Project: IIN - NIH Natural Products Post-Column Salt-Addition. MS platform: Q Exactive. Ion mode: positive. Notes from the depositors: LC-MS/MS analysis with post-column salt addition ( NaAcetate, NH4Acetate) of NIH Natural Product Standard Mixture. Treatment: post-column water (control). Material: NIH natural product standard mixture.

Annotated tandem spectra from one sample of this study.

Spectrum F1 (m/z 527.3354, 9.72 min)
{233.0806 17 <C13H13O4+>, 275.1273 95 <C16H19O4+>, 301.1436 8 <C18H21O4+>, 317.1379 100 <C18H21O5+>, 335.1485 67 <C18H23O6+>, 361.1626 5, 459.2735 32 <C27H39O6+ (loss of C5H8)>}
Interpretation: C32H47O6+; most likely C32H46O6 as [M+H]+. No structure assigned. Estimated probability 0.97.
Possible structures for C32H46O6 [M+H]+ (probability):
C=C(C)C(CC=C(C)C)CC1(CC=C(C)C)C(=O)C2=C(OC(C)C(C)C2=O)C(C(CCC)CC(=O)O)=C1O: 45%
Inophylloidic acid, C=C(C)CCC1(CC2CC(C(=C)C)C2(C)C)C(=O)C(C(CCC)CC(=O)O)=C2OC(C)C(C)C(=O)C2=C1O: 14%
C=C(C)CCC(CC1(CC=C(C)C)C(=O)C(C(CCC)CC(=O)O)=C(O)C2=C1OC(C)C(C)C2=O)C(=C)C: 12%
none of these: 29%

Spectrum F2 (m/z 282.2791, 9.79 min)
{79.0542 3, 81.0699 21 <C6H9+>, 83.0855 39 <C6H11+>, 85.1011 6 <C6H13+>, 86.0602 4 <C4H8NO+>, 93.0699 10 <C7H9+>, 95.0854 25 <C7H11+>, 97.0648 11 <C6H9O+>, 97.1011 39 <C7H13+>, 100.0756 15 <C5H10NO+>, 107.0854 11 <C8H11+>, 109.1011 18 <C8H13+>, 111.0804 12 <C7H11O+>, 111.1167 20 <C8H15+>, 114.0912 17 <C6H12NO+>, 121.1011 18 <C9H13+>, 123.1166 9 <C9H15+>, 125.0960 9 <C8H13O+>, 125.1323 6 <C9H17+>, 128.1069 10 <C7H14NO+>, 135.1167 23 <C10H15+>, 137.1326 4 <C10H17+>, 139.1118 8 <C9H15O+>, 142.1222 6 <C8H16NO+>, 149.1323 18 <C11H17+>, 151.1478 5 <C11H19+>, 153.1274 4 <C10H17O+>, 156.1387 3 <C9H18NO+>, 163.1479 10, 165.1633 3 <C12H21+>, 170.1538 4 <C10H20NO+>, 177.1636 6, 191.1793 5, 247.2418 35 <C18H31+ (loss of H2O + NH3)>, 265.2524 31 <C18H33O+ (loss of NH3)>, 282.2787 100 <C18H36NO+ precursor>}
Interpretation: C18H35NO, seen as [M+H]+: FA 18:1 amide.

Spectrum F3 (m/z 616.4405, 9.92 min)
{83.0856 6 <C6H11+>, 84.0444 4 <C4H6NO+>, 88.0393 11 <C3H6NO2+>, 95.0855 6 <C7H11+>, 97.0646 5 <C6H9O+>, 106.0497 100 <C3H8NO3+>, 107.0855 5 <C8H11+>, 130.0499 5 <C5H8NO3+>, 135.1168 12 <C10H15+>, 153.1274 22 <C10H17O+>, 167.1428 5 <C11H19O+>, 171.1381 6 <C10H19O2+>, 240.1595 18 <C13H22NO3+>, 254.1745 5 <C14H24NO3+>, 258.1698 58 <C13H24NO4+>, 272.1851 6 <C14H26NO4+>, 276.1796 9 <C13H26NO5+>}
Interpretation: C33H62NO9+; most likely C33H61NO9 as [M+H]+. No structure assigned. Estimated probability 0.99.
Possible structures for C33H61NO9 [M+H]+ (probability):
CC(C)CCCCC(O)CC(=O)OC(CCCCC(C)C)CC(=O)OC(CCCCC(C)C)CC(=O)NC(CO)C(=O)O (in silico): 18%
CCCCCCCC(O)CC(=O)OC(CCCCCCC)CC(=O)OC(CCCCCCC)CC(=O)NC(CO)C(=O)O (in silico): 6%
none of these: 76%

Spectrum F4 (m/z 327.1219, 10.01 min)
{83.0493 4 <C5H7O+>, 251.0696 2 <C16H11O3+ (loss of C3H8O2)>, 254.0574 2, 265.0851 3 <C17H13O3+ (loss of C2H6O2)>, 266.0934 3, 279.0647 15 <C17H11O4+ (loss of C2H8O)>, 281.0814 4 <C17H13O4+ (loss of C2H6O)>, 282.0512 2, 283.0967 5 <C17H15O4+ (loss of C2H4O)>, 293.0810 2 <C18H13O4+ (loss of CH6O)>, 297.0753 40 <C17H13O5+ (loss of C2H6)>, 312.0979 5 <C18H16O5+•>, 327.1222 100 <C19H19O5+ precursor>}
Interpretation: Composition C19H19O5+; not identified further. Estimated probability 0.99.

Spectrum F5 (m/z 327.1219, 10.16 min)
{251.0697 3 <C16H11O3+ (loss of C3H8O2)>, 254.0577 2, 265.0858 4 <C17H13O3+ (loss of C2H6O2)>, 266.0934 3, 279.0652 15 <C17H11O4+ (loss of C2H8O)>, 281.0797 5 <C17H13O4+ (loss of C2H6O)>, 282.0519 2, 283.0958 4 <C17H15O4+ (loss of C2H4O)>, 297.0756 40 <C17H13O5+ (loss of C2H6)>, 311.0915 2 <C18H15O5+ (loss of CH4)>, 312.0993 6 <C18H16O5+•>, 327.1223 100 <C19H19O5+ precursor>}
Interpretation: Composition C19H19O5+; not identified further. Estimated probability 0.99.

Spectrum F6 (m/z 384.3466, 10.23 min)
{86.0964 100 <C5H12N+>, 146.1173 82 <C7H16NO2+>, 338.3422 10 <C22H44NO+ (loss of CH2O2)>}
Interpretation: C23H46NO3+; most likely C23H45NO3 as [M+H]+. No structure assigned. Estimated probability 0.89.

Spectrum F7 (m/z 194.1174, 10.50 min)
{104.0491 4 <C7H6N+ (loss of C4H10O2)>, 107.0490 3 <C7H7O+ (loss of C4H9NO)>, 108.9612 3, 110.0710 2, 111.9683 3, 112.0868 2, 135.0439 49 <C8H7O2+ (loss of C3H9N)>, 135.1167 3 <C10H15+ (loss of CHNO2)>, 136.0871 5, 151.0978 2, 153.0632 2, 153.1142 4, 188.0930 9, 194.1174 100 <C11H16NO2+ precursor>}
Interpretation: Composition C11H16NO2+; not identified further. Estimated probability 0.97.

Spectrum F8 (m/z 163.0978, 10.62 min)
{81.0448 30 <C4H5N2+ (loss of C4H6N2)>, 82.0526 20, 95.0603 12 <C5H7N2+ (loss of C3H4N2)>, 97.0760 11 <C5H9N2+ (loss of C3H2N2)>, 122.0712 100 <C6H8N3+ (loss of C2H3N)>, 123.0789 24 <C6H9N3+•>, 136.0869 32 <C7H10N3+ (loss of HCN)>, 140.0818 16, 163.0977 92 <C8H11N4+ precursor>}
Interpretation: Composition C8H11N4+; not identified further. Estimated probability 1.00.

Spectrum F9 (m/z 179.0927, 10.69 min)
{95.0603 21 <C5H7N2+ (loss of C3H4N2O)>, 96.0555 4 <C4H6N3+ (loss of C4H5NO)>, 110.0712 4 <C5H8N3+ (loss of C3H3NO)>, 120.0556 5 <C6H6N3+ (loss of C2H5NO)>, 136.0868 4 <C7H10N3+ (loss of HNCO)>, 137.0821 100 <C6H9N4+ (loss of C2H2O)>, 138.0662 8 <C6H8N3O+ (loss of C2H3N)>, 138.1024 7, 179.0925 23 <C8H11N4O+ precursor>}
Interpretation: Composition C8H11N4O+; not identified further. Estimated probability 1.00.

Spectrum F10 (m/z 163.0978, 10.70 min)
{81.0448 28 <C4H5N2+ (loss of C4H6N2)>, 82.0526 20, 95.0602 11 <C5H7N2+ (loss of C3H4N2)>, 97.0760 10 <C5H9N2+ (loss of C3H2N2)>, 121.0761 5 <C7H9N2+ (loss of CH2N2)>, 122.0712 100 <C6H8N3+ (loss of C2H3N)>, 123.0790 25 <C6H9N3+•>, 136.0868 28 <C7H10N3+ (loss of HCN)>, 140.0817 13, 163.0977 85 <C8H11N4+ precursor>}
Interpretation: Composition C8H11N4+; not identified further. Estimated probability 1.00.

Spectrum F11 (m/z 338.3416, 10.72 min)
{79.0542 5 <C6H7+>, 81.0700 32 <C6H9+>, 83.0856 48 <C6H11+>, 85.1011 12 <C6H13+>, 86.0602 6 <C4H8NO+>, 93.0699 14 <C7H9+>, 95.0854 31 <C7H11+>, 97.0648 9 <C6H9O+>, 97.1011 48 <C7H13+>, 100.0755 13 <C5H10NO+>, 107.0855 14 <C8H11+>, 109.1011 27 <C8H13+>, 111.0803 12 <C7H11O+>, 111.1168 24 <C8H15+>, 114.0912 18 <C6H12NO+>, 121.1012 20 <C9H13+>, 123.1163 16 <C9H15+>, 125.0957 10 <C8H13O+>, 125.1323 10 <C9H17+>, 128.1071 14 <C7H14NO+>, 135.1166 26 <C10H15+>, 137.1325 6 <C10H17+>, 139.1115 10 <C9H15O+>, 142.1223 7 <C8H16NO+>, 149.1322 18 <C11H17+>, 163.1479 9 <C12H19+>, 170.1535 5 <C10H20NO+>, 177.1635 8 <C13H21+>, 184.1702 4 <C11H22NO+>, 205.1950 4, 226.2153 6 <C14H28NO+>, 254.2474 5 <C16H32NO+ (loss of C6H12)>, 299.0608 8, 303.3046 36 <C22H39+ (loss of H2O + NH3)>, 321.3149 46 <C22H41O+ (loss of NH3)>, 338.3415 100 <C22H44NO+ precursor>}
Interpretation: C22H44NO+; most likely C22H43NO as [M+H]+. No structure assigned. Likely class: Fatty Acyls. Estimated probability 0.97.

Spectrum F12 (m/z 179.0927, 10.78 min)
{95.0603 22 <C5H7N2+ (loss of C3H4N2O)>, 97.0396 4 <C4H5N2O+ (loss of C4H6N2)>, 110.0713 4 <C5H8N3+ (loss of C3H3NO)>, 120.0555 6 <C6H6N3+ (loss of C2H5NO)>, 136.0867 5 <C7H10N3+ (loss of HNCO)>, 137.0821 100 <C6H9N4+ (loss of C2H2O)>, 138.0661 6 <C6H8N3O+ (loss of C2H3N)>, 138.1024 9, 179.0926 23 <C8H11N4O+ precursor>}
Interpretation: Composition C8H11N4O+; not identified further. Estimated probability 1.00.

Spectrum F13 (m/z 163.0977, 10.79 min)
{81.0448 30 <C4H5N2+ (loss of C4H6N2)>, 82.0526 23, 95.0604 12 <C5H7N2+ (loss of C3H4N2)>, 97.0760 12 <C5H9N2+ (loss of C3H2N2)>, 122.0713 100 <C6H8N3+ (loss of C2H3N)>, 123.0790 26 <C6H9N3+•>, 136.0869 34 <C7H10N3+ (loss of HCN)>, 140.0817 15, 163.0977 93 <C8H11N4+ precursor>}
Interpretation: Composition C8H11N4+; not identified further. Estimated probability 1.00.

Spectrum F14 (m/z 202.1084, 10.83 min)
{79.0292 6 <C4H3N2+>, 93.0446 9 <C5H5N2+>, 120.0554 20 <C6H6N3+ (loss of C4H6N2)>, 121.0631 4, 134.0708 6 <C7H8N3+ (loss of C3H4N2)>, 161.0177 4, 161.0819 100 <C8H9N4+ (loss of C2H3N)>, 162.0906 6, 175.0976 5 <C9H11N4+ (loss of HCN)>, 179.0924 20, 202.1082 67 <C10H12N5+ precursor>}
Interpretation: Composition C10H12N5+; not identified further. Estimated probability 0.99.

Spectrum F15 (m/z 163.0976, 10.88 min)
{81.0447 29 <C4H5N2+ (loss of C4H6N2)>, 82.0525 19, 95.0602 11 <C5H7N2+ (loss of C3H4N2)>, 97.0759 14 <C5H9N2+ (loss of C3H2N2)>, 122.0711 100 <C6H8N3+ (loss of C2H3N)>, 123.0789 23 <C6H9N3+•>, 136.0867 37 <C7H10N3+ (loss of HCN)>, 140.0816 12, 163.0975 94 <C8H11N4+ precursor>}
Interpretation: Composition C8H11N4+; not identified further. Estimated probability 1.00.

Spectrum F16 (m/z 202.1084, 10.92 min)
{79.0292 6 <C4H3N2+>, 93.0444 6 <C5H5N2+>, 120.0554 23 <C6H6N3+ (loss of C4H6N2)>, 121.0637 5, 134.0712 7 <C7H8N3+ (loss of C3H4N2)>, 161.0819 100 <C8H9N4+ (loss of C2H3N)>, 162.0898 6, 175.0972 7 <C9H11N4+ (loss of HCN)>, 179.0924 16, 202.1083 56 <C10H12N5+ precursor>}
Interpretation: Composition C10H12N5+; not identified further. Estimated probability 0.99.

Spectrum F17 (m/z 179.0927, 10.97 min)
{95.0602 20 <C5H7N2+ (loss of C3H4N2O)>, 96.0553 4 <C4H6N3+ (loss of C4H5NO)>, 110.0712 4 <C5H8N3+ (loss of C3H3NO)>, 120.0552 4 <C6H6N3+ (loss of C2H5NO)>, 136.0867 5 <C7H10N3+ (loss of HNCO)>, 137.0820 100 <C6H9N4+ (loss of C2H2O)>, 138.0661 7 <C6H8N3O+ (loss of C2H3N)>, 138.1022 9, 161.0823 4 <C8H9N4+ (loss of H2O)>, 179.0926 24 <C8H11N4O+ precursor>}
Interpretation: Composition C8H11N4O+; not identified further. Estimated probability 1.00.

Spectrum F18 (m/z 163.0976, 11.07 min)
{81.0448 29 <C4H5N2+ (loss of C4H6N2)>, 82.0526 24, 95.0603 12 <C5H7N2+ (loss of C3H4N2)>, 97.0759 12 <C5H9N2+ (loss of C3H2N2)>, 121.0759 5 <C7H9N2+ (loss of CH2N2)>, 122.0712 100 <C6H8N3+ (loss of C2H3N)>, 123.0789 26 <C6H9N3+•>, 136.0868 37 <C7H10N3+ (loss of HCN)>, 140.0817 13, 163.0976 97 <C8H11N4+ precursor>}
Interpretation: Composition C8H11N4+; not identified further. Estimated probability 1.00.
